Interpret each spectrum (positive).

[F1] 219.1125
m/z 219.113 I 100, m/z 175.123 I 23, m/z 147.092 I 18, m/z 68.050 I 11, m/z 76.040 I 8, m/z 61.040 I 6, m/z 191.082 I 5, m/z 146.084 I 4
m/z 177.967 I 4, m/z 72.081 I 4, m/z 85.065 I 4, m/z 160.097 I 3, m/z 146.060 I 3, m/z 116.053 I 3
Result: Composition C12H15N2O2+; not identified further. Eluted at 54 s.
Peak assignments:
- 68.050 C4H6N+ loss of C8H9NO2
- 72.081 C4H10N+ loss of C8H5NO2
- 76.040 C2H6NO2+ loss of C10H9N
- 85.065 C5H9O+ loss of C7H6N2O
- 146.060 C9H8NO+ loss of C3H7NO
- 146.084 C9H10N2+•
- 147.092 C9H11N2+ loss of C3H4O2
- 175.123 C11H15N2+ loss of CO2
- 191.082 C10H11N2O2+ loss of C2H4
- 219.113 C12H15N2O2+ (precursor)

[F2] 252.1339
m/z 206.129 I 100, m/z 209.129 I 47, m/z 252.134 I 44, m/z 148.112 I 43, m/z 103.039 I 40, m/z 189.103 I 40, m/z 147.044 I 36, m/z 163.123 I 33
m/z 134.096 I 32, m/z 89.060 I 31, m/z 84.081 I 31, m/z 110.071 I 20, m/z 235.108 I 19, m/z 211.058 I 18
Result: Ion C12H18N3O3+, likely [M+H]+ of C12H17N3O3; structure open. Likely class: Carboxylic acids and derivatives. Eluted at 54 s.
Peak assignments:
- 84.081 C5H10N+ loss of C7H8N2O3
- 103.039 C4H7O3+ loss of C8H11N3
- 110.071 C5H8N3+ loss of C7H10O3
- 134.096 C9H12N+ loss of C3H6N2O3
- 147.044 C9H7O2+ loss of C3H11N3O
- 148.112 C10H14N+ loss of C2H4N2O3
- 163.123 C10H15N2+ loss of C2H3NO3
- 189.103 C11H13N2O+ loss of CH5NO2
- 206.129 C11H16N3O+ loss of CH2O2
- 209.129 C11H17N2O2+ loss of HNCO
- 235.108 C12H15N2O3+ loss of NH3
- 252.134 C12H18N3O3+ (precursor)

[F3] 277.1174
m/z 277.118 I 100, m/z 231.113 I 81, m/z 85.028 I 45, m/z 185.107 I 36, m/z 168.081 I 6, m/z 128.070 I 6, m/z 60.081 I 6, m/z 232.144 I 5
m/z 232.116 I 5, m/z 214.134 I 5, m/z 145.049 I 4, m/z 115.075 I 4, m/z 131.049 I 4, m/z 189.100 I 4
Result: Ion C14H17N2O4+; neutral C14H16N2O4, RDBE 8; structure open. Eluted at 55 s.
Peak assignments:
- 60.081 C3H10N+
- 85.028 C4H5O2+ loss of C10H12N2O2
- 115.075 C6H11O2+ loss of C8H6N2O2
- 128.070 C6H10NO2+ loss of C8H7NO2
- 131.049 C9H7O+ loss of C5H10N2O3
- 145.049 C6H9O4+ loss of C8H8N2
- 168.081 C12H10N+ loss of C2H7NO4
- 185.107 C12H13N2+ loss of C2H4O4
- 231.113 C13H15N2O2+ loss of CH2O2
- 277.118 C14H17N2O4+ (precursor)

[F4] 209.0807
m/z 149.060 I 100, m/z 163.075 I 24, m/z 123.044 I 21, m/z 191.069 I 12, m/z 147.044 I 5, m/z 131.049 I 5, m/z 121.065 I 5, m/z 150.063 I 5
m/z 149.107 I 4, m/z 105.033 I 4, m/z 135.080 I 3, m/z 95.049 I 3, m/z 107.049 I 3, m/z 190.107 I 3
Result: Composition C11H13O4+; not identified further. Eluted at 60 s.
Peak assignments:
- 105.033 C7H5O+ loss of C4H8O3
- 121.065 C8H9O+ loss of C3H4O3
- 123.044 C7H7O2+ loss of C4H6O2
- 131.049 C9H7O+ loss of C2H6O3
- 147.044 C9H7O2+ loss of C2H6O2
- 149.060 C9H9O2+ loss of C2H4O2
- 163.075 C10H11O2+ loss of CH2O2

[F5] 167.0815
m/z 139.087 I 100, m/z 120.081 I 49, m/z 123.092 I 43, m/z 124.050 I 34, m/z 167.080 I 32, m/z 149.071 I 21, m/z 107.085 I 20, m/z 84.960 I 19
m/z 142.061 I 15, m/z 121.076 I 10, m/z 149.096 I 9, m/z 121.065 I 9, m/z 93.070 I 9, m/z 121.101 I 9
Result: Composition C8H11N2O2+; not identified further. Eluted at 61 s.
Peak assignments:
- 93.070 C7H9+ loss of CH2N2O2
- 121.076 C7H9N2+ loss of CH2O2
- 123.092 C7H11N2+ loss of CO2
- 139.087 C7H11N2O+ loss of CO
- 149.071 C8H9N2O+ loss of H2O
- 167.080 C8H11N2O2+ (precursor)

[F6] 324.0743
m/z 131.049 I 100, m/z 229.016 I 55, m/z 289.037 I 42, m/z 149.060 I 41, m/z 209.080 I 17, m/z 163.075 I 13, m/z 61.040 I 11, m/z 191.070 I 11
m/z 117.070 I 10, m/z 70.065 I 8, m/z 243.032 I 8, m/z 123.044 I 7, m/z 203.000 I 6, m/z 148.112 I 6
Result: Ion C11H18NO8S+, likely [M+NH4]+ of C11H14O8S; structure open. Eluted at 62 s.
Ranked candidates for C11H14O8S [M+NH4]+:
- 4-hydroxy-5-(4-hydroxy-3-sulfooxyphenyl)pentanoic acid, O=C(O)CCC(O)Cc1ccc(O)c(OS(=O)(=O)O)c1, p=0.25
- 4-Hydroxy-5-(3',4'-dihydroxyphenyl)-valeric acid 4'-sulfate, O=C(O)CCC(O)Cc1ccc(OS(=O)(=O)O)c(O)c1, p=0.07
- 4-hydroxy-5-(dihydroxyphenyl)-valeric acid-O-sulphate, O=C(CCC(O)Cc1ccc(O)c(O)c1)OS(=O)(=O)O, p=0.03
- something else, p=0.65
Peak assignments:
- 117.070 C9H9+
- 123.044 C7H7O2+
- 131.049 C9H7O+ loss of C2H11NO7S
- 149.060 C9H9O2+ loss of C2H9NO6S
- 163.075 C10H11O2+ loss of CH7NO6S
- 203.000 C7H7O5S+ loss of C4H11NO3
- 229.016 C9H9O5S+ loss of C2H9NO3
- 243.032 C10H11O5S+ loss of CH7NO3
- 289.037 C11H13O7S+ loss of H2O + NH3

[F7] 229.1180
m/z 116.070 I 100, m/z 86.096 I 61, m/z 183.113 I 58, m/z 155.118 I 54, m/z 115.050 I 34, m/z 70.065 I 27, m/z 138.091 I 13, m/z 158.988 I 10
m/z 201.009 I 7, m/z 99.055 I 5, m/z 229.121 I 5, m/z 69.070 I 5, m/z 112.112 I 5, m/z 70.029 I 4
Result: Ion C10H17N2O4+, likely [M+H]+ of C10H16N2O4; structure open. Likely class: Carboxylic acids and derivatives. Eluted at 62 s.
Peak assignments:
- 69.070 C5H9+ loss of C5H8N2O4
- 70.065 C4H8N+ loss of C6H9NO4
- 86.096 C5H12N+ loss of C5H5NO4
- 99.055 C4H7N2O+ loss of C6H10O3
- 112.112 C7H14N+ loss of C3H3NO4
- 115.050 C4H7N2O2+ loss of C6H10O2
- 116.070 C5H10NO2+ loss of C5H7NO2
- 138.091 C8H12NO+ loss of C2H5NO3
- 155.118 C8H15N2O+ loss of C2H2O3
- 183.113 C9H15N2O2+ loss of CH2O2
- 229.121 C10H17N2O4+ (precursor)

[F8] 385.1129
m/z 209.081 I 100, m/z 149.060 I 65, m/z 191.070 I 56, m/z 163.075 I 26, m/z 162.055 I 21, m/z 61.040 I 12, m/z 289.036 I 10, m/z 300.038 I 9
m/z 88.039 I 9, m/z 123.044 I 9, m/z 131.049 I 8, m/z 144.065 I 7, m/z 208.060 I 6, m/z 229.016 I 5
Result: Composition C17H21O10+; not identified further. Eluted at 63 s.
Peak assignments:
- 123.044 C7H7O2+
- 131.049 C9H7O+
- 149.060 C9H9O2+
- 163.075 C10H11O2+
- 191.070 C11H11O3+ loss of C6H10O7
- 209.081 C11H13O4+ loss of C6H8O6

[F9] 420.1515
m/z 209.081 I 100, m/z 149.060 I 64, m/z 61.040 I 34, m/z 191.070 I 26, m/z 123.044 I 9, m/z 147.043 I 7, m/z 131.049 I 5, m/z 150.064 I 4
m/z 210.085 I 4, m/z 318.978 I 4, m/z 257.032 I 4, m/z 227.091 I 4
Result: Ion C17H26NO11+, likely [M+NH4]+ of C17H22O11; structure open. Eluted at 64 s.
Ranked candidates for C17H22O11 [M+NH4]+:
- O=C(CCC(O)Cc1ccc(O)c(O)c1)OC1OC(C(=O)O)C(O)C(O)C1O, p=0.18
- O=C(CCC(O)Cc1cc(O)cc(O)c1)OC1OC(C(=O)O)C(O)C(O)C1O, p=0.04
- something else, p=0.78
Peak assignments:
- 123.044 C7H7O2+
- 131.049 C9H7O+
- 147.043 C9H7O2+
- 149.060 C9H9O2+
- 191.070 C11H11O3+
- 209.081 C11H13O4+

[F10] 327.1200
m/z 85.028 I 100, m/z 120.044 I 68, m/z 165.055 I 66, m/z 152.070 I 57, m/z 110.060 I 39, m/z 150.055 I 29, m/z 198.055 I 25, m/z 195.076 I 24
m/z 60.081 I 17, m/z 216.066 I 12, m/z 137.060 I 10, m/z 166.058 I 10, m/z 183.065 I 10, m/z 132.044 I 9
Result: Ion C14H19N2O7+, likely [M+H]+ of C14H18N2O7; structure open. Eluted at 65 s.
Peak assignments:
- 60.081 C3H10N+
- 85.028 C4H5O2+
- 110.060 C6H8NO+
- 120.044 C7H6NO+
- 132.044 C8H6NO+ loss of C6H13NO6
- 137.060 C8H9O2+ loss of C6H10N2O5
- 150.055 C8H8NO2+ loss of C6H11NO5
- 152.070 C8H10NO2+ loss of C6H9NO5
- 165.055 C9H9O3+ loss of C5H10N2O4
- 183.065 C9H11O4+ loss of C5H8N2O3
- 195.076 C9H11N2O3+ loss of C5H8O4
- 198.055 C12H8NO2+ loss of C2H11NO5
- 216.066 C12H10NO3+ loss of C2H9NO4

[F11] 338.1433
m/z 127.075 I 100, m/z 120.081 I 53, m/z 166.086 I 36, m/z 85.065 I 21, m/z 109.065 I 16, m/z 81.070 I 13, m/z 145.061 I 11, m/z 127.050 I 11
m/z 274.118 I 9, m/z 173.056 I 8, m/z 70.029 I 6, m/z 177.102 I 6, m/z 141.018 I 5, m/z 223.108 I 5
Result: Composition C13H24NO9+; not identified further. Eluted at 67 s.
Peak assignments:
- 81.070 C6H9+
- 85.065 C5H9O+
- 109.065 C7H9O+
- 127.075 C7H11O2+
- 141.018 C6H5O4+ loss of C7H19NO5
- 166.086 C9H12NO2+ loss of C4H12O7

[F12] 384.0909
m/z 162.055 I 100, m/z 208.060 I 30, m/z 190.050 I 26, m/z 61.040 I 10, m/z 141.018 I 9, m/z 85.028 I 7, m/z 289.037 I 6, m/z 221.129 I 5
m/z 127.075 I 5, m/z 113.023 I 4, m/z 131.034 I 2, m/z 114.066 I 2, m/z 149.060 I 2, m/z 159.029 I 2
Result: Ion C16H18NO10+, likely [M+H]+ of C16H17NO10; structure open. Eluted at 71 s.
Peak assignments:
- 85.028 C4H5O2+
- 127.075 C7H11O2+
- 141.018 C6H5O4+
- 162.055 C9H8NO2+
- 190.050 C10H8NO3+ loss of C6H10O7
- 208.060 C10H10NO4+ loss of C6H8O6

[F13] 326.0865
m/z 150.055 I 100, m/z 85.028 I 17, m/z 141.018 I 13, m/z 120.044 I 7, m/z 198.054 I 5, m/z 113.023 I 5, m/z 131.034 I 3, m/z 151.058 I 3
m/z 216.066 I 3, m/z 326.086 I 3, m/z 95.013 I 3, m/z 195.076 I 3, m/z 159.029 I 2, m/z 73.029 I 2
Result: Composition C14H16NO8+; not identified further. Eluted at 72 s.
Peak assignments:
- 85.028 C4H5O2+
- 113.023 C5H5O3+
- 120.044 C7H6NO+
- 141.018 C6H5O4+ loss of C8H11NO4
- 150.055 C8H8NO2+ loss of C6H8O6
- 198.054 C12H8NO2+ loss of C2H8O6
- 326.086 C14H16NO8+ (precursor)

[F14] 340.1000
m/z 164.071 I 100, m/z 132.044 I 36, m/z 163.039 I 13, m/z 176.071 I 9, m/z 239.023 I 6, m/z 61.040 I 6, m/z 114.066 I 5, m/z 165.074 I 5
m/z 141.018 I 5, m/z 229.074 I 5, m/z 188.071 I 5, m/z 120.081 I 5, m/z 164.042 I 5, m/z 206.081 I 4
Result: Ion C15H18NO8+, likely [M+H]+ of C15H17NO8; structure open. Eluted at 73 s.
Peak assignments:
- 120.081 C8H10N+
- 132.044 C8H6NO+
- 141.018 C6H5O4+ loss of C9H13NO4
- 163.039 C9H7O3+ loss of C6H11NO5
- 164.071 C9H10NO2+ loss of C6H8O6
- 176.071 C10H10NO2+ loss of C5H8O6
- 188.071 C11H10NO2+ loss of C4H8O6
- 206.081 C11H12NO3+ loss of C4H6O5

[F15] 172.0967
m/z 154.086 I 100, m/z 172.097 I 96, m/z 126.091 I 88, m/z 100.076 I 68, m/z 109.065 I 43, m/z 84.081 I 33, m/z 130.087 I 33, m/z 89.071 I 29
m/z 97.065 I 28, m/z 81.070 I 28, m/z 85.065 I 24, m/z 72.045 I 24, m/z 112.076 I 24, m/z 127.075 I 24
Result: Ion C8H14NO3+, likely [M+H]+ of C8H13NO3; structure open. Eluted at 74 s.
Peak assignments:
- 72.045 C3H6NO+ loss of C5H8O2
- 81.070 C6H9+ loss of C2H5NO3
- 84.081 C5H10N+ loss of C3H4O3
- 85.065 C5H9O+ loss of C3H5NO2
- 97.065 C6H9O+ loss of C2H5NO2
- 100.076 C5H10NO+ loss of C3H4O2
- 109.065 C7H9O+ loss of CH5NO2
- 112.076 C6H10NO+ loss of C2H4O2
- 126.091 C7H12NO+ loss of CH2O2
- 127.075 C7H11O2+ loss of CH3NO
- 130.087 C6H12NO2+ loss of C2H2O
- 154.086 C8H12NO2+ loss of H2O
- 172.097 C8H14NO3+ (precursor)

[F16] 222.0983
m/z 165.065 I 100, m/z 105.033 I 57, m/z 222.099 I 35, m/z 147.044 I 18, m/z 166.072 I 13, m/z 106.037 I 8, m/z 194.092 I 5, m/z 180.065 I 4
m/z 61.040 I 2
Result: Composition C9H12N5O2+; not identified further. Likely class: Pteridines and derivatives. Eluted at 79 s.
Peak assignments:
- 165.065 C6H7N5O+•
- 166.072 C6H8N5O+ loss of C3H4O
- 222.099 C9H12N5O2+ (precursor)

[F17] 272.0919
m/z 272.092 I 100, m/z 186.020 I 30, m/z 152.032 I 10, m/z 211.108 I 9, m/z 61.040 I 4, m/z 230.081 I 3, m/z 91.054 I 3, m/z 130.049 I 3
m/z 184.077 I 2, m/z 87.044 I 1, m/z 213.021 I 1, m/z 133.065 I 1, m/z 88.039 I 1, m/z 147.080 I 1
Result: Ion C10H19NNaO4S+, likely [M+Na]+ of C10H19NO4S; structure open. Eluted at 83 s.
Ranked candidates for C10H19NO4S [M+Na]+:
- N-acetylfelinine*, CC(=O)NC(CSC(C)(C)CCO)C(=O)O, p=0.29
- something else, p=0.71
Peak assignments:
- 87.044 C4H7O2+ loss of C6H12NNaO2S
- 88.039 C3H6NO2+ loss of C7H13NaO2S
- 91.054 C7H7+ loss of C3H12NNaO4S
- 130.049 C5H8NO3+ loss of C5H11NaOS
- 133.065 C9H9O+ loss of CH10NNaO3S
- 147.080 C10H11O+ loss of H8NNaO3S
- 152.032 C5H7NNaO3+ loss of C5H12OS
- 184.077 C7H15NNaOS+ loss of C3H4O3
- 186.020 C5H9NNaO3S+ loss of C5H10O
- 230.081 C8H17NNaO3S+ loss of C2H2O
- 272.092 C10H19NNaO4S+ (precursor)

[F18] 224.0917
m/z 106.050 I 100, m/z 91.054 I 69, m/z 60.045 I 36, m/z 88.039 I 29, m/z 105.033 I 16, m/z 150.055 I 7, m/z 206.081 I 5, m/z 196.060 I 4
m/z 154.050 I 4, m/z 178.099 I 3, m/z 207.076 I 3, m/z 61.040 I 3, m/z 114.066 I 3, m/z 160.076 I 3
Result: Composition C11H14NO4+; not identified further. Likely class: Carboxylic acids and derivatives. Eluted at 84 s.
Peak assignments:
- 60.045 C2H6NO+ loss of C9H8O3
- 88.039 C3H6NO2+ loss of C8H8O2
- 91.054 C7H7+ loss of C4H7NO4
- 105.033 C7H5O+ loss of C4H9NO3
- 106.050 C3H8NO3+ loss of C8H6O
- 150.055 C8H8NO2+ loss of C3H6O2
- 196.060 C9H10NO4+ loss of C2H4
- 206.081 C11H12NO3+ loss of H2O

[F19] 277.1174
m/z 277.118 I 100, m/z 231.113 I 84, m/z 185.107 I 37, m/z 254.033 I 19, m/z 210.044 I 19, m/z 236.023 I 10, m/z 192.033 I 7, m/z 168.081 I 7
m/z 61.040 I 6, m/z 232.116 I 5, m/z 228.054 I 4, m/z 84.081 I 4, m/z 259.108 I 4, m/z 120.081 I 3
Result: Ion formula probably C14H17N2O4+. Eluted at 86 s.
Peak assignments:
- 84.081 C5H10N+ loss of C9H7NO4
- 168.081 C12H10N+ loss of C2H7NO4
- 185.107 C12H13N2+ loss of C2H4O4
- 231.113 C13H15N2O2+ loss of CH2O2
- 259.108 C14H15N2O3+ loss of H2O
- 277.118 C14H17N2O4+ (precursor)

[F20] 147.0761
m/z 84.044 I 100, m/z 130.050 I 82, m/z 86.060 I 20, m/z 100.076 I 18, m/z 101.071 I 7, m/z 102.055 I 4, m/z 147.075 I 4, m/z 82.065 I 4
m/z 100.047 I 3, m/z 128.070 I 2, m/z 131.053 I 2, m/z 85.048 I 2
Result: Composition C5H11N2O3+; not identified further. Likely class: Carboxylic acids and derivatives. Possibly formed in the source. Eluted at 91 s.
Peak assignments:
- 84.044 C4H6NO+ loss of CH5NO2
- 86.060 C4H8NO+ loss of CH3NO2
- 101.071 C4H9N2O+ loss of CH2O2
- 102.055 C4H8NO2+ loss of CH3NO
- 130.050 C5H8NO3+ loss of NH3
- 147.075 C5H11N2O3+ (precursor)

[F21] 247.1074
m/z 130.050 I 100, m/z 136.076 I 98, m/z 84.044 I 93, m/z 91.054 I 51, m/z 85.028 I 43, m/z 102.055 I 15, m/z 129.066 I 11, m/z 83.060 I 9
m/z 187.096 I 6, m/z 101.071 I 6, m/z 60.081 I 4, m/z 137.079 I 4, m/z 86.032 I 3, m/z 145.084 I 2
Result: C13H16N2O4, seen as [M+H-H2O]+; assigned to Phenylacetylglutamine, NC(=O)CCC(NC(=O)Cc1ccccc1)C(=O)O. Likely class: Carboxylic acids and derivatives. Eluted at 93 s.
Ranked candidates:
- Phenylacetylglutamine, NC(=O)CCC(NC(=O)Cc1ccccc1)C(=O)O as [M+H-H2O]+, p=0.90
- Antineoplaston A10, O=C1CCC(NC(=O)Cc2ccccc2)C(=O)N1 as [M+H]+, p=0.07
- something else, p=0.03
Peak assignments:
- 83.060 C4H7N2+ loss of C9H8O3
- 84.044 C4H6NO+ loss of C9H9NO2
- 85.028 C4H5O2+ loss of C9H10N2O
- 91.054 C7H7+ benzyl/tropylium
- 101.071 C4H9N2O+ loss of C9H6O2
- 102.055 C4H8NO2+ loss of C9H7NO
- 129.066 C5H9N2O2+ loss of C8H6O
- 130.050 C5H8NO3+ from *C(CCC(N)=O)C(=O)O
- 136.076 C8H10NO+ from *NC(=O)Cc1ccccc1

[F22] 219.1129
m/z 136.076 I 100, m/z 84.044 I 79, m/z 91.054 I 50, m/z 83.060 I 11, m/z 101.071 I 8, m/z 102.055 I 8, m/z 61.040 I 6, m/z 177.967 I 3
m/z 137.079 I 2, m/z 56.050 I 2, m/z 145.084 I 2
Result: Ion C12H15N2O2+, likely [M+H]+ of C12H14N2O2; structure open. Eluted at 94 s.
Peak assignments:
- 83.060 C4H7N2+ loss of C8H8O2
- 84.044 C4H6NO+ loss of C8H9NO
- 91.054 C7H7+ loss of C5H8N2O2
- 101.071 C4H9N2O+ loss of C8H6O
- 102.055 C4H8NO2+ loss of C8H7N
- 136.076 C8H10NO+ loss of C4H5NO

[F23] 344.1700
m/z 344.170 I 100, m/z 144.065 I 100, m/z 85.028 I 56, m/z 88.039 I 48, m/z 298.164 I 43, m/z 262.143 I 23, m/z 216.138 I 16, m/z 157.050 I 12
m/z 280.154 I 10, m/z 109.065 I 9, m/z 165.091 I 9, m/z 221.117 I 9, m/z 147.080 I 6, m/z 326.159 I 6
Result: Ion C16H26NO7+, likely [M+H]+ of C16H25NO7; structure open. Likely class: Carboxylic acids and derivatives. Eluted at 99 s.
Peak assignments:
- 85.028 C4H5O2+
- 88.039 C3H6NO2+
- 109.065 C7H9O+
- 144.065 C6H10NO3+
- 147.080 C10H11O+ loss of C6H15NO6
- 157.050 C7H9O4+ loss of C9H17NO3
- 165.091 C10H13O2+ loss of C6H13NO5
- 216.138 C14H18NO+ loss of C2H8O6
- 221.117 C13H17O3+ loss of C3H9NO4
- 262.143 C15H20NO3+ loss of CH6O4
- 280.154 C15H22NO4+ loss of CH2O2 + H2O
- 298.164 C15H24NO5+ loss of CH2O2
- 326.159 C16H24NO6+ loss of H2O
- 344.170 C16H26NO7+ (precursor)

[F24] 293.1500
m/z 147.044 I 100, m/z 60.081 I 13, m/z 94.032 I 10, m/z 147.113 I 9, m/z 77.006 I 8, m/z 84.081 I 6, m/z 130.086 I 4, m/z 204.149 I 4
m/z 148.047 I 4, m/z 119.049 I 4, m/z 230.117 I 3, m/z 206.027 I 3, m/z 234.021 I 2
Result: Ion C15H21N2O4+, likely [M+H]+ of C15H20N2O4; structure open. Eluted at 102 s.
Peak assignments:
- 60.081 C3H10N+
- 84.081 C5H10N+
- 130.086 C6H12NO2+ loss of C9H9NO2
- 147.044 C9H7O2+ loss of C6H14N2O2
- 147.113 C6H15N2O2+ loss of C9H6O2

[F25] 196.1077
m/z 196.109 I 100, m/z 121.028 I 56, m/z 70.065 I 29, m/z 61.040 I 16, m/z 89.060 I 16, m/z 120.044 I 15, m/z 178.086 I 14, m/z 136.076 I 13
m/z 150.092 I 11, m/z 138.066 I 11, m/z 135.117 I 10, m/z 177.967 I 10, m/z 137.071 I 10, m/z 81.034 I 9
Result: Ion formula probably C9H14N3O2+. Eluted at 102 s.
Peak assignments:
- 70.065 C4H8N+ loss of C5H6N2O2
- 81.034 C5H5O+ loss of C4H9N3O
- 120.044 C7H6NO+ loss of C2H8N2O
- 121.028 C7H5O2+ loss of C2H9N3
- 136.076 C8H10NO+ loss of CH4N2O
- 137.071 C7H9N2O+ loss of C2H5NO
- 138.066 C6H8N3O+ loss of C3H6O
- 196.109 C9H14N3O2+ (precursor)

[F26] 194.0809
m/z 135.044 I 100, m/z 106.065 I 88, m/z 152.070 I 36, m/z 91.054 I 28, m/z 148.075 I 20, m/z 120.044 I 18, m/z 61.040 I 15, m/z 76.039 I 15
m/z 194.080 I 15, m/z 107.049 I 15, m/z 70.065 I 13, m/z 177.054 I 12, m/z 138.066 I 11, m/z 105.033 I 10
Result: Ion C10H12NO3+, likely [M+H]+ of C10H11NO3; structure open. Eluted at 104 s.
Ranked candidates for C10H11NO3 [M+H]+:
- N-acetyl-alpha-phenylglycine, CC(=O)NC(C(=O)O)c1ccccc1, p=0.28
- Phenylacetylglycine, O=C(O)CNC(=O)Cc1ccccc1, p=0.03
- something else, p=0.69
Peak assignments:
- 70.065 C4H8N+ loss of C6H4O3
- 76.039 C2H6NO2+ loss of C8H6O
- 91.054 C7H7+ loss of C3H5NO3
- 105.033 C7H5O+ loss of C3H7NO2
- 106.065 C7H8N+ loss of C3H4O3
- 107.049 C7H7O+ loss of C3H5NO2
- 120.044 C7H6NO+ loss of C3H6O2
- 135.044 C8H7O2+ loss of C2H5NO
- 148.075 C9H10NO+ loss of CH2O2
- 152.070 C8H10NO2+ loss of C2H2O
- 177.054 C10H9O3+ loss of NH3
- 194.080 C10H12NO3+ (precursor)

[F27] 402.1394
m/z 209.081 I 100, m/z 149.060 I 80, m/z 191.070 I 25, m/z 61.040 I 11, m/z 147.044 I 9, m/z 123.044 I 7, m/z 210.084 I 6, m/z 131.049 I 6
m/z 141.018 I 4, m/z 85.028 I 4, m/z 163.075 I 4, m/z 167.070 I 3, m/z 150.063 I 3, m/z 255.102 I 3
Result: Ion C17H24NO10+, likely [M+NH4]+ of C17H20O10; structure open. Eluted at 105 s.
Ranked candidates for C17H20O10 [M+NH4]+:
- O=C1CCC(Cc2ccc(O)c(OC3OC(C(=O)O)C(O)C(O)C3O)c2)O1, p=0.18
- O=C1CCC(Cc2ccc(OC3OC(C(=O)O)C(O)C(O)C3O)c(O)c2)O1, p=0.10
- something else, p=0.72
Peak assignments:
- 85.028 C4H5O2+
- 123.044 C7H7O2+
- 131.049 C9H7O+
- 141.018 C6H5O4+
- 147.044 C9H7O2+
- 149.060 C9H9O2+
- 191.070 C11H11O3+
- 209.081 C11H13O4+ loss of C6H11NO6

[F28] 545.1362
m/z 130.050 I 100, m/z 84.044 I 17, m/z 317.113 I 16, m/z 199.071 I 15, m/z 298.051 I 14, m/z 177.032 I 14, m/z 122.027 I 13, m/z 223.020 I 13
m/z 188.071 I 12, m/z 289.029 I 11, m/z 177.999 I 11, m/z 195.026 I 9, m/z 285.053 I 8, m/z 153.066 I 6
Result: Ion C21H29N4O9S2+, likely [M+H]+ of C21H28N4O9S2; structure open. Likely class: Carboxylic acids and derivatives. Eluted at 105 s.
Ranked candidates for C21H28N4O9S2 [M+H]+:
- NC(CSSCC(NC(=O)CCC(NC(=O)Cc1ccccc1)C(=O)O)C(=O)NCC(=O)O)C(=O)O (in silico), p=0.20
- something else, p=0.80
Peak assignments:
- 84.044 C4H6NO+
- 122.027 C3H8NO2S+
- 130.050 C5H8NO3+
- 153.066 C7H9N2O2+
- 188.071 C11H10NO2+
- 199.071 C8H11N2O4+

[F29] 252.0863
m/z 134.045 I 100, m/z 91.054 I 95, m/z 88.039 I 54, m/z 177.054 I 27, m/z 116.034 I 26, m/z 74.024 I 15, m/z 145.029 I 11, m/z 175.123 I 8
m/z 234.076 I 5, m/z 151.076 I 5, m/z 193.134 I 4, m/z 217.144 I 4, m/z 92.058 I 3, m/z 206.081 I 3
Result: Neutral formula C12H13NO5 ([M+H]+); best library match Phenylacetylaspartic acid, SMILES O=C(O)CC(NC(=O)Cc1ccccc1)C(=O)O. Eluted at 110 s.
Peak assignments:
- 74.024 C2H4NO2+ loss of C10H10O3
- 88.039 C3H6NO2+ loss of C9H8O3
- 91.054 C7H7+ benzyl/tropylium
- 116.034 C4H6NO3+ loss of C8H8O2
- 134.045 C4H8NO4+ from *NC(CC(=O)O)C(=O)O
- 206.081 C11H12NO3+ loss of CH2O2
- 234.076 C12H12NO4+ loss of H2O

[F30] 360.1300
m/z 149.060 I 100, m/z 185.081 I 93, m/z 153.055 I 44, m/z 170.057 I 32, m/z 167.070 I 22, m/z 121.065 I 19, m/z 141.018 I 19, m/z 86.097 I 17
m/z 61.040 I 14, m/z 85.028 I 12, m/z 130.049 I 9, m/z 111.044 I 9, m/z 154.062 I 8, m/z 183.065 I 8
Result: Ion C15H22NO9+, likely [M+NH4]+ of C15H18O9; structure open. Eluted at 112 s.
Ranked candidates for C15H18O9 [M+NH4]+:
- O=C(CCc1cccc(O)c1)OC1OC(C(=O)O)C(O)C(O)C1O, p=0.10
- something else, p=0.90
Peak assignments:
- 85.028 C4H5O2+
- 111.044 C6H7O2+
- 121.065 C8H9O+
- 141.018 C6H5O4+
- 149.060 C9H9O2+
- 153.055 C8H9O3+
- 167.070 C9H11O3+ loss of C6H11NO6
- 170.057 C8H10O4+•
- 183.065 C9H11O4+ loss of C6H11NO5
- 185.081 C9H13O4+ loss of C6H9NO5

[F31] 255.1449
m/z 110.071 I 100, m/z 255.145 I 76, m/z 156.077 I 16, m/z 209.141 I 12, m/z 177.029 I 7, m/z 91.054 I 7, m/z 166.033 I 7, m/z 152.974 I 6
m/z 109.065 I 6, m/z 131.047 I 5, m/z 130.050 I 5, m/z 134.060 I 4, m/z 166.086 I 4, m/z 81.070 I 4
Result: Ion C11H19N4O3+, likely [M+H]+ of C11H18N4O3; structure open. Likely class: Carboxylic acids and derivatives. Eluted at 113 s.
Peak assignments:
- 81.070 C6H9+ loss of C5H10N4O3
- 91.054 C7H7+ loss of C4H12N4O3
- 109.065 C7H9O+ loss of C4H10N4O2
- 110.071 C5H8N3+ loss of C6H11NO3
- 130.050 C5H8NO3+ loss of C6H11N3
- 134.060 C8H8NO+ loss of C3H11N3O2
- 156.077 C6H10N3O2+ loss of C5H9NO
- 166.086 C9H12NO2+ loss of C2H7N3O
- 209.141 C10H17N4O+ loss of CH2O2
- 255.145 C11H19N4O3+ (precursor)

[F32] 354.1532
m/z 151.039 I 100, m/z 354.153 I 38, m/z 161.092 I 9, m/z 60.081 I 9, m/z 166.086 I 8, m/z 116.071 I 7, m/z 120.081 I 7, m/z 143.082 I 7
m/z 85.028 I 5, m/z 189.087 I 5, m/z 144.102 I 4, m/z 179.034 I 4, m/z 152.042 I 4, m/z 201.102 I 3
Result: Composition C17H24NO7+; not identified further. Eluted at 114 s.
Peak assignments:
- 60.081 C3H10N+
- 85.028 C4H5O2+
- 116.071 C5H10NO2+
- 120.081 C8H10N+
- 144.102 C7H14NO2+
- 151.039 C8H7O3+
- 166.086 C9H12NO2+ loss of C8H12O5
- 179.034 C9H7O4+ loss of C8H17NO3
- 354.153 C17H24NO7+ (precursor)

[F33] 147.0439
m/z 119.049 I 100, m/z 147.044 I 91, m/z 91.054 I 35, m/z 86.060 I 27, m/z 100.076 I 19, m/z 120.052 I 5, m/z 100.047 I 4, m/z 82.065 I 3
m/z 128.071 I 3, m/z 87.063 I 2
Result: Composition C9H7O2+; not identified further. Possibly formed in the source. Eluted at 120 s.
Peak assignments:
- 91.054 C7H7+ loss of C2O2
- 119.049 C8H7O+ loss of CO
- 147.044 C9H7O2+ (precursor)

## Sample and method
Sample origin: Homo sapiens
MS platform: Q Exactive
Preparation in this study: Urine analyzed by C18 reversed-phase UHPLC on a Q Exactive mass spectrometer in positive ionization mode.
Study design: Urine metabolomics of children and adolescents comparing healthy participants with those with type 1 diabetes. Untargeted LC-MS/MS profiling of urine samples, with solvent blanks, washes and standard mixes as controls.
Clinical group: type 1 diabetes
Material: urine
Method: C18 RP-UHPLC positive mode, Q Exactive
Study: SEED Grants - - Urine
